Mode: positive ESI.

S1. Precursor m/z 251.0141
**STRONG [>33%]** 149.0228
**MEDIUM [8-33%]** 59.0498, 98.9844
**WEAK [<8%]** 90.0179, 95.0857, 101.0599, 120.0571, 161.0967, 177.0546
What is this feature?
No annotation. It comes off at 7.4 min.

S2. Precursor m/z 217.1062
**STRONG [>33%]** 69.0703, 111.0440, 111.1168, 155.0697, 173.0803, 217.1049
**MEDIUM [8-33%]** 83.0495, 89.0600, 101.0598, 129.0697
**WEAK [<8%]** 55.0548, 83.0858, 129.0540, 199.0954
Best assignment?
No confident match or formula. It comes off at 7.5 min.

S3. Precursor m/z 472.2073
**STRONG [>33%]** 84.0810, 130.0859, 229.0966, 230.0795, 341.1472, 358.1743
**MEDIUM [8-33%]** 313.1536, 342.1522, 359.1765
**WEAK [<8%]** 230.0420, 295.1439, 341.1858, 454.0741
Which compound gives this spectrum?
Unassigned. It comes off at 7.6 min.

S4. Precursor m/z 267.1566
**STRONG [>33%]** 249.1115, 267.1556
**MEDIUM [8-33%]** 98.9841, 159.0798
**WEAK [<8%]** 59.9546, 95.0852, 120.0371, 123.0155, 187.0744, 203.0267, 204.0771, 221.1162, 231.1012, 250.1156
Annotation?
Not annotated. It comes off at 7.7 min.

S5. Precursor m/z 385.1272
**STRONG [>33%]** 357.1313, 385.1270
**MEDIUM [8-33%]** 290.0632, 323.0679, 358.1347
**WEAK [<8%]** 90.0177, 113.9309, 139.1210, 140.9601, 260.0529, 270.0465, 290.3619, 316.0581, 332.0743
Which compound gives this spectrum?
No annotation. It comes off at 9.0 min.

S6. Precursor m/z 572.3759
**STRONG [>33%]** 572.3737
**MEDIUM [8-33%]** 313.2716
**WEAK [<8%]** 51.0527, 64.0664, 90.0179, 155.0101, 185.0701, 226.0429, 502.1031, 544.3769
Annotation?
Unassigned. It comes off at 9.2 min.

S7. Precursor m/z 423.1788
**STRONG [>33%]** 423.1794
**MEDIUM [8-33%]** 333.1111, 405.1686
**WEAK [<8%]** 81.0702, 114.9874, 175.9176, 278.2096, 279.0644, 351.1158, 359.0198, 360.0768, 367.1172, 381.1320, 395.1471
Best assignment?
The ion is C25H27O6+. It comes off at 9.5 min.
Peaks: 81.0702 C6H9+; 279.0644 C17H11O4+; 333.1111 C21H17O4+ (loss of C4H10O2); 367.1172 C21H19O6+ (loss of C4H8); 381.1320 C22H21O6+ (loss of C3H6); 395.1471 C23H23O6+ (loss of C2H4); 405.1686 C25H25O5+ (loss of H2O); 423.1794 C25H27O6+ precursor

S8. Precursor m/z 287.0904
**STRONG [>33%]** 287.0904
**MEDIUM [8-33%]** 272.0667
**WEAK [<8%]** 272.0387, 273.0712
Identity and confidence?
C16H15O5+; most likely C16H14O5 as [M+H]+. No structure assigned. It comes off at 9.6 min.
Ranked candidates for C16H14O5 [M+H]+: 10% Heminigerone, COc1cc(OC)c2c(O)c3c(=O)cc(C)oc3cc2c1; 5% Flavasperone, COc1cc(OC)c2c(c1)cc(O)c1c(=O)cc(C)oc12; 85% none of these
Peaks: 272.0667 C15H12O5+•; 287.0904 C16H15O5+ precursor

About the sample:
Organisms in the study include: Bacteria, Fungi
Mass spectrometer: Q Exactive Plus
Study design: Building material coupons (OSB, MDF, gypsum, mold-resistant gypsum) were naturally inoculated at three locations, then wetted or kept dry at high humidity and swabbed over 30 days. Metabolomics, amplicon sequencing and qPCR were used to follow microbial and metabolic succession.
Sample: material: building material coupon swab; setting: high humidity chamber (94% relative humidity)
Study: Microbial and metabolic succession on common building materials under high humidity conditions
